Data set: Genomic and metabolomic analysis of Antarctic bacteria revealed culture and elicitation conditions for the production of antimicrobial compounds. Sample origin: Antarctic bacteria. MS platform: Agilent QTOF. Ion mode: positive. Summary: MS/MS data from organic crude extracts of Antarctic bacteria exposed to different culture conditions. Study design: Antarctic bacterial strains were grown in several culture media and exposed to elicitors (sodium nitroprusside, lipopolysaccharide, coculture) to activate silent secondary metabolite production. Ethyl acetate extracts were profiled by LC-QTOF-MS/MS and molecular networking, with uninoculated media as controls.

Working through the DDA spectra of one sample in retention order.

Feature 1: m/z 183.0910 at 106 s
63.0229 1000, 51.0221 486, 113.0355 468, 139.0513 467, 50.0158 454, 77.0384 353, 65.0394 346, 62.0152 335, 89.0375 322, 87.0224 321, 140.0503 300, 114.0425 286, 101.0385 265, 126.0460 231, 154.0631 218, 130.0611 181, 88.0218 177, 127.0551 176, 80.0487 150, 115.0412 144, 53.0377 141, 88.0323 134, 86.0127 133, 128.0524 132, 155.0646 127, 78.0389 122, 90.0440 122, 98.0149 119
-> C12H11N2+; most likely C12H10N2 as [M+H]+. No structure assigned.
Chance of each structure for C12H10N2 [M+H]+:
  5,10-dihydrophenazine, c1ccc2c(c1)Nc1ccccc1N2, p=7%
  9H-carbazol-3-amine, Nc1ccc2[nH]c3ccccc3c2c1, p=5%
  other, p=88%
Annotated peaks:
  51.0221: C4H3+ (C8H8N2 lost)
  53.0377: C4H5+ (C8H6N2 lost)
  63.0229: C5H3+ (C7H8N2 lost)
  65.0394: C5H5+ (C7H6N2 lost)
  77.0384: C6H5+ (C6H6N2 lost)
  80.0487: C5H6N+ (C7H5N lost)
  89.0375: C7H5+ (C5H6N2 lost)
  101.0385: C8H5+ (C4H6N2 lost)
  127.0551: C10H7+ (C2H4N2 lost)
  140.0503: C10H6N+ (C2H5N lost)
  154.0631: C11H8N+ (CH3N lost)

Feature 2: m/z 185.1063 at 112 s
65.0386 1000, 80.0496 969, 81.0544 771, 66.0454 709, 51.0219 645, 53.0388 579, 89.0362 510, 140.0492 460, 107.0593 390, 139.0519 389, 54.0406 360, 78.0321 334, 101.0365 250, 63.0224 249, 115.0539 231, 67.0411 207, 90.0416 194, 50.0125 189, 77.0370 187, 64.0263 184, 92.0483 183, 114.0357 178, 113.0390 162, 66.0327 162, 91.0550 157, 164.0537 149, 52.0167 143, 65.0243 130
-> C12H13N2+; most likely C12H12N2 as [M+H]+. No structure assigned.
Annotated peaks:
  51.0219: C4H3+ (C8H10N2 lost)
  52.0167: C3H2N+ (C9H11N lost)
  53.0388: C4H5+ (C8H8N2 lost)
  63.0224: C5H3+ (C7H10N2 lost)
  65.0386: C5H5+ (C7H8N2 lost)
  66.0327: C4H4N+ (C8H9N lost)
  77.0370: C6H5+ (C6H8N2 lost)
  78.0321: C5H4N+ (C7H9N lost)
  80.0496: C5H6N+ (C7H7N lost)
  91.0550: C7H7+ (C5H6N2 lost)
  92.0483: C6H6N+ (C6H7N lost)
  107.0593: C6H7N2+ (C6H6 lost)
  113.0390: C9H5+ (C3H8N2 lost)
  115.0539: C9H7+ (C3H6N2 lost)
  140.0492: C10H6N+ (C2H7N lost)

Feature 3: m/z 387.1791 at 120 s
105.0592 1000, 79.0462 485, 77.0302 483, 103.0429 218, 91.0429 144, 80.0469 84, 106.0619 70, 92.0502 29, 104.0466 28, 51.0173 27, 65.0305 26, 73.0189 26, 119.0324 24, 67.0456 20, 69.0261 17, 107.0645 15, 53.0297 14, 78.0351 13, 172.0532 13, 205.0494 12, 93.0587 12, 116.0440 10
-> No confident match or formula.

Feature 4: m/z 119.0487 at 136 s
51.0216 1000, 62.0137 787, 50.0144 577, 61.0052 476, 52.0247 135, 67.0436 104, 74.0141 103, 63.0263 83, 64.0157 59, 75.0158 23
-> C8H7O+; most likely C8H6O as [M+H]+. No structure assigned.
Annotated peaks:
  51.0216: C4H3+ (C4H4O lost)

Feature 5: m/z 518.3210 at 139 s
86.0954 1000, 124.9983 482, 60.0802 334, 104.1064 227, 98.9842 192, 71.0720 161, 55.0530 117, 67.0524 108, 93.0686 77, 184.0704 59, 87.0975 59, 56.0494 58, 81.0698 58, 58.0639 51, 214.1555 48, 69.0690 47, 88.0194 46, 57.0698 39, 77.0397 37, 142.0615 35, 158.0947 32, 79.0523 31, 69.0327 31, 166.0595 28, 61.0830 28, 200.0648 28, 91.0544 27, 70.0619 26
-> The ion is C26H49NO7P+. Likely class: Glycerophospholipids.
Annotated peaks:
  55.0530: C4H7+
  56.0494: C3H6N+
  58.0639: C3H8N+
  60.0802: C3H10N+
  67.0524: C5H7+
  69.0690: C5H9+
  81.0698: C6H9+
  86.0954: C5H12N+
  93.0686: C7H9+
  98.9842: H4O4P+
  104.1064: C5H14NO+
  124.9983: C2H6O4P+

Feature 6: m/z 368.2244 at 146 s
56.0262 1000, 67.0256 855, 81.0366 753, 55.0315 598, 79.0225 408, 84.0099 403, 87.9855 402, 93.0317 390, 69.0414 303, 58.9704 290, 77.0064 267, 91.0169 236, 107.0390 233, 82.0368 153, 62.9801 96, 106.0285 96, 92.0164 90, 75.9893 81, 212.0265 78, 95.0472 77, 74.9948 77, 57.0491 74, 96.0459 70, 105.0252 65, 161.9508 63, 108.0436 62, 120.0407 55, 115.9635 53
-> No confident match or formula.

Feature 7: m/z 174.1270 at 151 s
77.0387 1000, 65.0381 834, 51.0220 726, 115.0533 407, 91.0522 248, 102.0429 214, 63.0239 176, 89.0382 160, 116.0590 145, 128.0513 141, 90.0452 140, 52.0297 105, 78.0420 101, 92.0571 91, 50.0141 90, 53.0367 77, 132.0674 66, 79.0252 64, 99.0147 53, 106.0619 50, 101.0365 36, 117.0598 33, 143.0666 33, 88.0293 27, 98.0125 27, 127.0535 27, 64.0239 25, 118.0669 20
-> The ion is C12H16N+.
Annotated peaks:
  51.0220: C4H3+ (C8H13N lost)
  63.0239: C5H3+ (C7H13N lost)
  65.0381: C5H5+ (C7H11N lost)
  77.0387: C6H5+ (C6H11N lost)
  89.0382: C7H5+ (C5H11N lost)
  115.0533: C9H7+ (C3H9N lost)

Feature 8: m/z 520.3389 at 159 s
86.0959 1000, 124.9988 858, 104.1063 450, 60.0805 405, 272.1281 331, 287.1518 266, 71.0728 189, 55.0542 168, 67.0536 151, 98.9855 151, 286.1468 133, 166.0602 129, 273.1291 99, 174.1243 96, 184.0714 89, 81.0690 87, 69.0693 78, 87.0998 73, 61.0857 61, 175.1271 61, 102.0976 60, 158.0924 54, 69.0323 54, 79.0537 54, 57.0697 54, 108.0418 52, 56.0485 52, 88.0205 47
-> The ion is C26H51NO7P+.
Annotated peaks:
  55.0542: C4H7+
  56.0485: C3H6N+
  57.0697: C4H9+
  60.0805: C3H10N+
  67.0536: C5H7+
  69.0323: C4H5O+
  69.0693: C5H9+
  79.0537: C6H7+
  81.0690: C6H9+
  86.0959: C5H12N+
  104.1063: C5H14NO+
  124.9988: C2H6O4P+
  184.0714: C5H15NO4P+
  272.1281: C16H18NO3+
